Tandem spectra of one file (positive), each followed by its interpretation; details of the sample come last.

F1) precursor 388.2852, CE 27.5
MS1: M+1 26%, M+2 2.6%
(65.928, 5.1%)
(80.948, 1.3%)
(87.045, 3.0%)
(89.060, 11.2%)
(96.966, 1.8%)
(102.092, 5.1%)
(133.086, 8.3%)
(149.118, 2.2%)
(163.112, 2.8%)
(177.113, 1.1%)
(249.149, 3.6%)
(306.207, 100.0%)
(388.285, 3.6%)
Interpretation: Tentative composition C24H38NO3+. Elutes at 1.0 min.
Annotated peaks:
- m/z 102.092 C5H12NO+
- m/z 306.207 C18H28NO3+
- m/z 388.285 C24H38NO3+ (precursor)

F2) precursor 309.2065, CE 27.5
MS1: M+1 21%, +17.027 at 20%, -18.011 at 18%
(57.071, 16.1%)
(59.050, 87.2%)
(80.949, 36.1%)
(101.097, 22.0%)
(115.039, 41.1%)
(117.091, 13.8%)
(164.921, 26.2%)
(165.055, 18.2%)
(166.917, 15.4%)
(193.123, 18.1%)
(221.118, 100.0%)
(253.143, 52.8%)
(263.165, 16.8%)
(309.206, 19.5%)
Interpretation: Ion formula C18H29O4+; adduct and structure open. Elutes at 1.4 min.
Annotated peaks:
- m/z 57.071 C4H9+
- m/z 59.050 C3H7O+
- m/z 101.097 C6H13O+
- m/z 115.039 C5H7O3+
- m/z 117.091 C6H13O2+
- m/z 165.055 C9H9O3+
- m/z 193.123 C12H17O2+
- m/z 221.118 C13H17O3+
- m/z 263.165 C16H23O3+
- m/z 309.206 C18H29O4+ (precursor)

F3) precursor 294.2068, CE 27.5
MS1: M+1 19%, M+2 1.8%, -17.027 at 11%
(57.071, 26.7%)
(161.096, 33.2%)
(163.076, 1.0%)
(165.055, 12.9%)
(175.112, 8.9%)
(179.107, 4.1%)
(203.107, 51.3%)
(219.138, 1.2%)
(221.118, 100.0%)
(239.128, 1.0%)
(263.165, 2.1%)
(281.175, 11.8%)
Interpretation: Ion formula C17H28NO3+; adduct and structure open. Elutes at 1.4 min.
Annotated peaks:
- m/z 57.071 C4H9+
- m/z 161.096 C11H13O+
- m/z 165.055 C9H9O3+
- m/z 175.112 C12H15O+
- m/z 179.107 C11H15O2+
- m/z 221.118 C13H17O3+

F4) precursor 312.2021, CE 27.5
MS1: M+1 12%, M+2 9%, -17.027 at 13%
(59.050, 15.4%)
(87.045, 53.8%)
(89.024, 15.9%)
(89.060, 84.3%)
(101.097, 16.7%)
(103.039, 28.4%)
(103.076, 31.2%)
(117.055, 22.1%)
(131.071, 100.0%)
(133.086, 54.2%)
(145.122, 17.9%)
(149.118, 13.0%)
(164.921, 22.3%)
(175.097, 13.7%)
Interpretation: Ion C13H30NO7+, likely [M+NH4]+ of C13H26O7; structure open. Elutes at 0.9 min.
Annotated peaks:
- m/z 59.050 C3H7O+
- m/z 87.045 C4H7O2+
- m/z 89.024 C3H5O3+
- m/z 89.060 C4H9O2+
- m/z 101.097 C6H13O+
- m/z 103.039 C4H7O3+
- m/z 103.076 C5H11O2+
- m/z 117.055 C5H9O3+
- m/z 131.071 C6H11O3+
- m/z 133.086 C6H13O3+
- m/z 145.122 C8H17O2+
- m/z 149.118 C7H17O3+

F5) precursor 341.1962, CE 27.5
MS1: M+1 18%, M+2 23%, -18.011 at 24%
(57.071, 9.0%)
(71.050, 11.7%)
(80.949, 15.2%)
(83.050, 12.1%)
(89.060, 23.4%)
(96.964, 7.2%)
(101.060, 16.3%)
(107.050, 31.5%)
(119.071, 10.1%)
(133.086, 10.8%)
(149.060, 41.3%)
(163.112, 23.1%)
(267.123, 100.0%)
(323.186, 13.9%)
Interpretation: Tentative composition C18H29O6+. Elutes at 1.0 min.
Annotated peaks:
- m/z 57.071 C4H9+
- m/z 71.050 C4H7O+
- m/z 83.050 C5H7O+
- m/z 89.060 C4H9O2+
- m/z 101.060 C5H9O2+
- m/z 107.050 C7H7O+
- m/z 119.071 C5H11O3+
- m/z 133.086 C6H13O3+
- m/z 149.060 C9H9O2+
- m/z 163.112 C11H15O+
- m/z 267.123 C14H19O5+
- m/z 323.186 C18H27O5+

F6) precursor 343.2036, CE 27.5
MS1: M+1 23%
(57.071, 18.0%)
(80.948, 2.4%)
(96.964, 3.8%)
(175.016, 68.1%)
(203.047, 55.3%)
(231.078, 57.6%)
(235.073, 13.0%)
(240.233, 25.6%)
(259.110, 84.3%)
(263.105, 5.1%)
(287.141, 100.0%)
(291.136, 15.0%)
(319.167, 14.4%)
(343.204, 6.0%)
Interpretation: Ion C18H32O4P+, likely [M+H]+ of C18H31O4P; structure open. Elutes at 2.5 min.
Annotated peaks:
- m/z 57.071 C4H9+
- m/z 175.016 C6H8O4P+
- m/z 203.047 C8H12O4P+
- m/z 231.078 C10H16O4P+
- m/z 259.110 C12H20O4P+
- m/z 287.141 C14H24O4P+
- m/z 343.204 C18H32O4P+ (precursor)
Ranked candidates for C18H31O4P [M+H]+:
- (2,4-ditert-butylphenyl) diethyl phosphate, CCOP(=O)(OCC)Oc1ccc(C(C)(C)C)cc1C(C)(C)C 0.33
- 2,6-ditert-butyl-4-diethoxyphosphorylphenol, CCOP(=O)(OCC)c1cc(C(C)(C)C)c(O)c(C(C)(C)C)c1 0.13
- not listed 0.54

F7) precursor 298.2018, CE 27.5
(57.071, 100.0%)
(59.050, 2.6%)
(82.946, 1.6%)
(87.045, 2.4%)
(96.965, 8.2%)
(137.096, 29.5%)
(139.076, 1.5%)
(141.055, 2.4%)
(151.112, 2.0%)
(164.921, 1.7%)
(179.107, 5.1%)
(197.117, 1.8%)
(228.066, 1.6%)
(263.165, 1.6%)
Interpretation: Ion C16H28NO4+, likely [M+NH4]+ of C16H24O4; structure open. Elutes at 1.1 min.
Annotated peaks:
- m/z 57.071 C4H9+
- m/z 137.096 C9H13O+
- m/z 179.107 C11H15O2+

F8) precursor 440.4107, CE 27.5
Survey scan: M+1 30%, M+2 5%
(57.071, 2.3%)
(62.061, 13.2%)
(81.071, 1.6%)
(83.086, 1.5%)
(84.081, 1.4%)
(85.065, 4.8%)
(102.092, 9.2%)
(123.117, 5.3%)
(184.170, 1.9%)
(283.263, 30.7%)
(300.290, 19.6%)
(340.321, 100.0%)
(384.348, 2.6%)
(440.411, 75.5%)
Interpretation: Ion C27H54NO3+, likely [M+H]+ of C27H53NO3; structure open. Class: Fatty Acyls. Elutes at 3.7 min.
Annotated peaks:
- m/z 62.061 C2H8NO+
- m/z 85.065 C5H9O+
- m/z 102.092 C5H12NO+
- m/z 283.263 C18H35O2+
- m/z 300.290 C18H38NO2+
- m/z 340.321 C21H42NO2+
- m/z 440.411 C27H54NO3+ (precursor)
Ranked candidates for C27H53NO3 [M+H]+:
- CCCCCCCCCCCCCCCC(=O)OCCN1C(C)(C)CC(O)CC1(C)C (in silico) 0.20
- not listed 0.80

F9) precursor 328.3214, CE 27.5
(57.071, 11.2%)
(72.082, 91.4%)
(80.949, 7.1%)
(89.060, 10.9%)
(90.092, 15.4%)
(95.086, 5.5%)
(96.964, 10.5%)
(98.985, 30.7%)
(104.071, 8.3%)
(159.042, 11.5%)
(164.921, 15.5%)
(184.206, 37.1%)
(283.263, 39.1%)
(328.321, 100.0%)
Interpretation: Ion C20H42NO2+, likely [M+H]+ of C20H41NO2; structure open. Elutes at 3.1 min.
Annotated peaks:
- m/z 57.071 C4H9+
- m/z 72.082 C4H10N+
- m/z 90.092 C4H12NO+
- m/z 95.086 C7H11+
- m/z 104.071 C4H10NO2+
- m/z 184.206 C12H26N+
- m/z 328.321 C20H42NO2+ (precursor)
Ranked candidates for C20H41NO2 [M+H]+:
- 1-(dimethylamino)ethyl hexadecanoate, CCCCCCCCCCCCCCCC(=O)OC(C)N(C)C 0.08
- (2-amino-2-methylpropyl) hexadecanoate, CCCCCCCCCCCCCCCC(=O)OCC(C)(C)N 0.05
- not listed 0.87

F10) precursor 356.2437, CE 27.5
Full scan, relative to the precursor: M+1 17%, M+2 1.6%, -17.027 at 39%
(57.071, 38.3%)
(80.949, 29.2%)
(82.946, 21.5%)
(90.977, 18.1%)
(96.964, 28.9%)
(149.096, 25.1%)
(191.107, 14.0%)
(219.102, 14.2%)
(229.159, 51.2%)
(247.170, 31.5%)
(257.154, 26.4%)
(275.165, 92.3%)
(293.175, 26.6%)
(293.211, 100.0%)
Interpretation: Ion C19H34NO5+, likely [M+NH4]+ of C19H30O5; structure open. Elutes at 1.4 min.
Annotated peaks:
- m/z 57.071 C4H9+
- m/z 149.096 C10H13O+
- m/z 191.107 C12H15O2+
- m/z 229.159 C16H21O+
- m/z 247.170 C16H23O2+
- m/z 257.154 C17H21O2+
- m/z 275.165 C17H23O3+
- m/z 293.175 C17H25O4+
- m/z 293.211 C18H29O3+

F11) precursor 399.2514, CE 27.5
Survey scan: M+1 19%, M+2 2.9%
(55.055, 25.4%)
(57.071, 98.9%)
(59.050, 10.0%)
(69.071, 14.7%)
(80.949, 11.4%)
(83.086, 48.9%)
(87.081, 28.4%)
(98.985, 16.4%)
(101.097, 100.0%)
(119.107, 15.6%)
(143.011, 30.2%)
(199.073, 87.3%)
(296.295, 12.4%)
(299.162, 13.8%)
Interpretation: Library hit: Tri(butoxyethyl)phosphate; C18H39O7P; [M+H]+; CCCCOCCOP(=O)(OCCOCCCC)OCCOCCCC. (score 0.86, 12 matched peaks). Elutes at 1.9 min.
Annotated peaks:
- m/z 55.055 C4H7+
- m/z 57.071 C4H9+
- m/z 59.050 C3H7O+
- m/z 83.086 C6H11+
- m/z 98.985 H4O4P+
- m/z 101.097 C6H13O+
- m/z 143.011 C2H8O5P+
- m/z 199.073 C6H16O5P+
- m/z 299.162 C12H28O6P+

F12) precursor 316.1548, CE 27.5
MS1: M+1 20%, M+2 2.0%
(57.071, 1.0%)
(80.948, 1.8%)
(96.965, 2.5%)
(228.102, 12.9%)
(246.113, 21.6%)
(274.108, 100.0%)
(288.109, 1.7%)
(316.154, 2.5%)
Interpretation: Ion formula C18H22NO4+; adduct and structure open. Elutes at 1.4 min.
Annotated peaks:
- m/z 228.102 C14H14NO2+
- m/z 246.113 C14H16NO3+
- m/z 274.108 C15H16NO4+
- m/z 316.154 C18H22NO4+ (precursor)

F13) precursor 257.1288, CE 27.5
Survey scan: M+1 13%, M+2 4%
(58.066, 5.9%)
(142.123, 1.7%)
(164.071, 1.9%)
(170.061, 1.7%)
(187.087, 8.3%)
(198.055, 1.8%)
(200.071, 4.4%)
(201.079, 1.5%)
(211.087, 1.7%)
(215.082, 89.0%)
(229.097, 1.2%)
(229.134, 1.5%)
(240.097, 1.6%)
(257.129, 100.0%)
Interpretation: Ion formula C15H17N2O2+; adduct and structure open. Elutes at 1.0 min.
Annotated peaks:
- m/z 58.066 C3H8N+
- m/z 187.087 C11H11N2O+
- m/z 200.071 C12H10NO2+
- m/z 215.082 C12H11N2O2+
- m/z 257.129 C15H17N2O2+ (precursor)

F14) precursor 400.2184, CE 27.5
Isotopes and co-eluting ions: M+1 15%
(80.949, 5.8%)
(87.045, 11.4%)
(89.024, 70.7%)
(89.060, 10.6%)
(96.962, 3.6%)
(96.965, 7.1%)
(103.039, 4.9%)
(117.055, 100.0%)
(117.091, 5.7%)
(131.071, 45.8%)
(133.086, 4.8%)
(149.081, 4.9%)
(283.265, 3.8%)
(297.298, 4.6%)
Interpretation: Ion C16H34NO10+, likely [M+NH4]+ of C16H30O10; structure open. Elutes at 0.9 min.
Annotated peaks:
- m/z 87.045 C4H7O2+
- m/z 89.024 C3H5O3+
- m/z 89.060 C4H9O2+
- m/z 103.039 C4H7O3+
- m/z 117.055 C5H9O3+
- m/z 117.091 C6H13O2+
- m/z 131.071 C6H11O3+
- m/z 133.086 C6H13O3+
- m/z 149.081 C6H13O4+
Ranked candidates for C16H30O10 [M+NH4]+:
- CCOC(=O)OCCOCCOCCOCCOCCOC(=O)OCC (in silico) 0.09
- COC(=O)COCCOCCOCCOCCOCCOCC(=O)OC 0.08
- not listed 0.83

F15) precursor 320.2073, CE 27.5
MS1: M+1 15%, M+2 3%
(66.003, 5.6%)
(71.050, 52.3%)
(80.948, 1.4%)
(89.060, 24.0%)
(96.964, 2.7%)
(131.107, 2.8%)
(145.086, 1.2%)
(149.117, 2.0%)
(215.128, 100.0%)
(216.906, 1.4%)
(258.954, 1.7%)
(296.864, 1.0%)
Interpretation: Ion formula C15H30NO6+; adduct and structure open. Elutes at 1.4 min.
Annotated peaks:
- m/z 71.050 C4H7O+
- m/z 89.060 C4H9O2+
- m/z 215.128 C11H19O4+

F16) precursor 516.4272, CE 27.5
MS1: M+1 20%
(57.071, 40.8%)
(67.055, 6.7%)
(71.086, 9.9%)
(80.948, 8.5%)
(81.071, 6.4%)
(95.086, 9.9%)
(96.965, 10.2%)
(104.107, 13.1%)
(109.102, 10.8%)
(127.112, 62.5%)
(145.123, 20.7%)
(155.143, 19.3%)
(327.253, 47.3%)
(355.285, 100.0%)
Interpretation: Ion formula C29H58NO6+; adduct and structure open. Class: Glycerolipids. Elutes at 1.1 min.
Annotated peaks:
- m/z 57.071 C4H9+
- m/z 67.055 C5H7+
- m/z 71.086 C5H11+
- m/z 81.071 C6H9+
- m/z 95.086 C7H11+
- m/z 109.102 C8H13+
- m/z 127.112 C8H15O+
- m/z 145.123 C8H17O2+
- m/z 155.143 C10H19O+
- m/z 327.253 C19H35O4+
- m/z 355.285 C21H39O4+

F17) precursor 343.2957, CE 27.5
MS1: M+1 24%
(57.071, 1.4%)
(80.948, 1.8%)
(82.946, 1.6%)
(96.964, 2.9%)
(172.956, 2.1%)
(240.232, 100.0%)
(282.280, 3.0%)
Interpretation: Ion formula C19H39N2O3+; adduct and structure open. Class: Carboxylic acids and derivatives. Elutes at 1.1 min.
Annotated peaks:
- m/z 240.232 C15H30NO+

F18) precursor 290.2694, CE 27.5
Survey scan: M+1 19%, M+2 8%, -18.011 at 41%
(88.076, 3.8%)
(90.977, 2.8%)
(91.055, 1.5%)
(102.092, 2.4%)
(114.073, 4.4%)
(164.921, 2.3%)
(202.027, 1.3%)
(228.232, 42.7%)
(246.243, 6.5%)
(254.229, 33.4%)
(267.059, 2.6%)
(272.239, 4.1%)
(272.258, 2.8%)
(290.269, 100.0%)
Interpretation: Ion formula C16H36NO3+; adduct and structure open. Elutes at 1.0 min.
Annotated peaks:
- m/z 88.076 C4H10NO+
- m/z 102.092 C5H12NO+
- m/z 228.232 C14H30NO+
- m/z 246.243 C14H32NO2+
- m/z 290.269 C16H36NO3+ (precursor)
Ranked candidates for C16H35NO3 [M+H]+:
- 2-[decyl-[2-(2-hydroxyethoxy)ethyl]amino]ethanol, CCCCCCCCCCN(CCO)CCOCCO 0.18
- not listed 0.82

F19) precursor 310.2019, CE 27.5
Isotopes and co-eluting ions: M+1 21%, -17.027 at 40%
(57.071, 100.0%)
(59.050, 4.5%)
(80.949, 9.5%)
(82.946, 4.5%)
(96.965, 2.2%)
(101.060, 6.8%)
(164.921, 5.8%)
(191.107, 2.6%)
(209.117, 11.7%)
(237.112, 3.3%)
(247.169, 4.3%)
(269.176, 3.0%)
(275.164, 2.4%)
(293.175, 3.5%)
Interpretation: Ion C17H28NO4+, likely [M+NH4]+ of C17H24O4; structure open. Elutes at 1.2 min.
Annotated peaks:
- m/z 57.071 C4H9+
- m/z 59.050 C3H7O+
- m/z 101.060 C5H9O2+
- m/z 209.117 C12H17O3+
- m/z 247.169 C16H23O2+

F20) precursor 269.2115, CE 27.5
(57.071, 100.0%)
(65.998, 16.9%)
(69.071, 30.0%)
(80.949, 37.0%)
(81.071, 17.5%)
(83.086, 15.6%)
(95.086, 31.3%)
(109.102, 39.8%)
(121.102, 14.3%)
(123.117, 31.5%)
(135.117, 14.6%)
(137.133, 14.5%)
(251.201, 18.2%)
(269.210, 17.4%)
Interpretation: Ion formula C16H29O3+; adduct and structure open. Elutes at 1.7 min.
Annotated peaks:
- m/z 57.071 C4H9+
- m/z 69.071 C5H9+
- m/z 81.071 C6H9+
- m/z 83.086 C6H11+
- m/z 95.086 C7H11+
- m/z 109.102 C8H13+
- m/z 137.133 C10H17+
- m/z 251.201 C16H27O2+
- m/z 269.210 C16H29O3+ (precursor)

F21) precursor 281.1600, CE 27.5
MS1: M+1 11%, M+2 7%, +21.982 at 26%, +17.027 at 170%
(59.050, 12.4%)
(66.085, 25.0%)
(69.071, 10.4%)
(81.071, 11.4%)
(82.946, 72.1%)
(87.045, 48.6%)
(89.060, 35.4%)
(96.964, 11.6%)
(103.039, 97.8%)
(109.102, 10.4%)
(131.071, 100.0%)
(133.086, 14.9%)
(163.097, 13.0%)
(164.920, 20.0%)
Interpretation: Ion C12H25O7+, likely [M+H]+ of C12H24O7; structure open. Elutes at 0.9 min.
Annotated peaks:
- m/z 59.050 C3H7O+
- m/z 69.071 C5H9+
- m/z 81.071 C6H9+
- m/z 87.045 C4H7O2+
- m/z 89.060 C4H9O2+
- m/z 103.039 C4H7O3+
- m/z 109.102 C8H13+
- m/z 131.071 C6H11O3+
- m/z 133.086 C6H13O3+
- m/z 163.097 C7H15O4+
Ranked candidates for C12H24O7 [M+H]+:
- CCOC(=O)COCCOCCOCCOCCO 0.45
- COC(=O)CCOCCOCCOCCOCCO 0.04
- OCCOCCOC=COCCOCCOCCO 0.04
- not listed 0.47

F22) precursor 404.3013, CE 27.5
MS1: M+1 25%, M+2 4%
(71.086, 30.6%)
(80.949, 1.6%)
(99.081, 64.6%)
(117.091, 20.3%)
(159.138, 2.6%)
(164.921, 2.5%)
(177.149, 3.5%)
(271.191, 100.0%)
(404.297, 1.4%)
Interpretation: Ion formula C21H42NO6+; adduct and structure open. Elutes at 3.8 min.
Annotated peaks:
- m/z 71.086 C5H11+
- m/z 99.081 C6H11O+
- m/z 117.091 C6H13O2+
- m/z 271.191 C15H27O4+

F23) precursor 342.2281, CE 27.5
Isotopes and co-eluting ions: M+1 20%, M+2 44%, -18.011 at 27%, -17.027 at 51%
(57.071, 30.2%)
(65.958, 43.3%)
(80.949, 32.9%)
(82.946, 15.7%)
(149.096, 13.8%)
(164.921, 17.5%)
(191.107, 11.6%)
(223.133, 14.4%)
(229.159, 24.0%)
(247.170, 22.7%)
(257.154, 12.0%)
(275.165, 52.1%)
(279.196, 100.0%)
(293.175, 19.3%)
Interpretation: Ion C18H32NO5+, likely [M+NH4]+ of C18H28O5; structure open. Elutes at 1.2 min.
Annotated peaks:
- m/z 57.071 C4H9+
- m/z 149.096 C10H13O+
- m/z 223.133 C13H19O3+
- m/z 247.170 C16H23O2+
- m/z 257.154 C17H21O2+
- m/z 275.165 C17H23O3+
- m/z 279.196 C17H27O3+
- m/z 293.175 C17H25O4+

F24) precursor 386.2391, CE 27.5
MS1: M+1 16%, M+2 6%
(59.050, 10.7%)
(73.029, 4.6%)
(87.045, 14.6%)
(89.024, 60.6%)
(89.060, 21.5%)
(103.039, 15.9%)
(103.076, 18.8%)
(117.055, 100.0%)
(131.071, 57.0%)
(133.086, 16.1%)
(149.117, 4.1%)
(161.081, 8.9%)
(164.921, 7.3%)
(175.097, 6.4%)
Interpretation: Ion C16H36NO9+, likely [M+NH4]+ of C16H32O9; structure open. Elutes at 0.9 min.
Annotated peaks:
- m/z 59.050 C3H7O+
- m/z 73.029 C3H5O2+
- m/z 87.045 C4H7O2+
- m/z 89.024 C3H5O3+
- m/z 89.060 C4H9O2+
- m/z 103.039 C4H7O3+
- m/z 103.076 C5H11O2+
- m/z 117.055 C5H9O3+
- m/z 131.071 C6H11O3+
- m/z 133.086 C6H13O3+
- m/z 149.117 C7H17O3+
- m/z 161.081 C7H13O4+
- m/z 175.097 C8H15O4+
Ranked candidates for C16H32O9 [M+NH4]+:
- CCOC(=O)COCCOCCOCCOCCOCCOCCO 0.07
- COCCOCCOCCOCCOCCOCCOCCC(=O)O 0.05
- CCOC(=O)OCCOCCOCCOCCOCCOCCOC 0.03
- not listed 0.85

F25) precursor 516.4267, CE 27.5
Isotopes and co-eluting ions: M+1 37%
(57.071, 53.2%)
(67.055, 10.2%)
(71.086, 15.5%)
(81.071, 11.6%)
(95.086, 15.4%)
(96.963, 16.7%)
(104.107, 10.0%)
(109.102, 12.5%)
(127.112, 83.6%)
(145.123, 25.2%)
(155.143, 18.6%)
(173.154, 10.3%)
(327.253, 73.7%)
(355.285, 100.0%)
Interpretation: Ion formula C29H58NO6+; adduct and structure open. Class: Glycerolipids. Elutes at 3.8 min.
Annotated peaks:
- m/z 57.071 C4H9+
- m/z 67.055 C5H7+
- m/z 71.086 C5H11+
- m/z 81.071 C6H9+
- m/z 95.086 C7H11+
- m/z 109.102 C8H13+
- m/z 127.112 C8H15O+
- m/z 145.123 C8H17O2+
- m/z 155.143 C10H19O+
- m/z 173.154 C10H21O2+
- m/z 327.253 C19H35O4+
- m/z 355.285 C21H39O4+

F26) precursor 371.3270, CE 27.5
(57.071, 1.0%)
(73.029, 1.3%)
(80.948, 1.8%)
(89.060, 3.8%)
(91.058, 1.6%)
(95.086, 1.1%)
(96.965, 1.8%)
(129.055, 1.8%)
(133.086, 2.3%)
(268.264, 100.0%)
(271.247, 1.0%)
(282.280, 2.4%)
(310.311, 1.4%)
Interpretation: Ion formula C21H43N2O3+; adduct and structure open. Elutes at 1.1 min.
Annotated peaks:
- m/z 268.264 C17H34NO+

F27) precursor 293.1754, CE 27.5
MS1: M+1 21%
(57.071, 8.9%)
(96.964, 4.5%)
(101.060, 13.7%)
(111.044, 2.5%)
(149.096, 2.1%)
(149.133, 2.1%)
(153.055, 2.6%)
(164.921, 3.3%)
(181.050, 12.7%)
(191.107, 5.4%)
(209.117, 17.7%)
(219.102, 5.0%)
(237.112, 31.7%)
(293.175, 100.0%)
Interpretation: Ion formula C17H25O4+; adduct and structure open. Elutes at 1.5 min.
Annotated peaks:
- m/z 57.071 C4H9+
- m/z 101.060 C5H9O2+
- m/z 111.044 C6H7O2+
- m/z 149.096 C10H13O+
- m/z 149.133 C11H17+
- m/z 153.055 C8H9O3+
- m/z 181.050 C9H9O4+
- m/z 191.107 C12H15O2+
- m/z 209.117 C12H17O3+
- m/z 219.102 C13H15O3+
- m/z 237.112 C13H17O4+
- m/z 293.175 C17H25O4+ (precursor)

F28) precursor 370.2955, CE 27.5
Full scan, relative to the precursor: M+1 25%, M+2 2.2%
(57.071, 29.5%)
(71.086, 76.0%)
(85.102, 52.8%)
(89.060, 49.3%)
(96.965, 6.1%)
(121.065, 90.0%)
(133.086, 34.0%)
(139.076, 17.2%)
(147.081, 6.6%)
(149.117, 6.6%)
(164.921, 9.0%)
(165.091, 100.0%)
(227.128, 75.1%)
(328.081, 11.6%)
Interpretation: Ion C21H40NO4+, likely [M+NH4]+ of C21H36O4; structure open. Elutes at 2.5 min.
Annotated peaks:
- m/z 57.071 C4H9+
- m/z 71.086 C5H11+
- m/z 85.102 C6H13+
- m/z 121.065 C8H9O+
- m/z 139.076 C8H11O2+
- m/z 147.081 C10H11O+
- m/z 149.117 C7H17O3+
- m/z 165.091 C10H13O2+
- m/z 227.128 C12H19O4+
Ranked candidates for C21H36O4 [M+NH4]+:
- CCCCCCC(C)(C)c1ccc(OCCOCCOCCO)cc1 0.30
- not listed 0.70

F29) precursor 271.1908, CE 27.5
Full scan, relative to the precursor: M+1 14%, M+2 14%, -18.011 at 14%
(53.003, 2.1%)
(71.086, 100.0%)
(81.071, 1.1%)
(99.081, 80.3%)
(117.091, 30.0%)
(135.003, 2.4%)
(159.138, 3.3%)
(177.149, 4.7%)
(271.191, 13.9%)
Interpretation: Ion formula C15H27O4+; adduct and structure open. Elutes at 3.8 min.
Annotated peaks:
- m/z 71.086 C5H11+
- m/z 99.081 C6H11O+
- m/z 117.091 C6H13O2+
- m/z 177.149 C9H21O3+
- m/z 271.191 C15H27O4+ (precursor)

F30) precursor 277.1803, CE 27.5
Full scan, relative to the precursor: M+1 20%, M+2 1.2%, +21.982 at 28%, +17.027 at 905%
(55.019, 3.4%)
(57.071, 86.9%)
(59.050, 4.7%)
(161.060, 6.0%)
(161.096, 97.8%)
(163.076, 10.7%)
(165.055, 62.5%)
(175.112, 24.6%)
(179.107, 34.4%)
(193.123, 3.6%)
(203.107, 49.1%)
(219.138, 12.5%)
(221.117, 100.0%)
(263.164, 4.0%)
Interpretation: Ion formula C17H25O3+; adduct and structure open. Elutes at 1.4 min.
Annotated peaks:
- m/z 57.071 C4H9+
- m/z 59.050 C3H7O+
- m/z 161.060 C10H9O2+
- m/z 161.096 C11H13O+
- m/z 163.076 C10H11O2+
- m/z 165.055 C9H9O3+
- m/z 175.112 C12H15O+
- m/z 179.107 C11H15O2+
- m/z 203.107 C13H15O2+
- m/z 219.138 C14H19O2+
- m/z 221.117 C13H17O3+
- m/z 263.164 C16H23O3+
Ranked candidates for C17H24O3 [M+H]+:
- CC(C)(C)C1=CC(=CC(=O)CO)C=C(C(C)(C)C)C1=O 0.10
- not listed 0.90

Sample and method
Sample origin: Homo sapiens
Acquired on: Thermo Q Exactive Orbitrap
Run details: extract: hexane phase (neutral lipids); clinical group: healthy; material: adipose tissue; chromatography: Reversed phase; Thermo Accucore C18 (150 x 2.1mm,2.6um); extraction phase: HEX; sample source: Abdominal WAT
Study: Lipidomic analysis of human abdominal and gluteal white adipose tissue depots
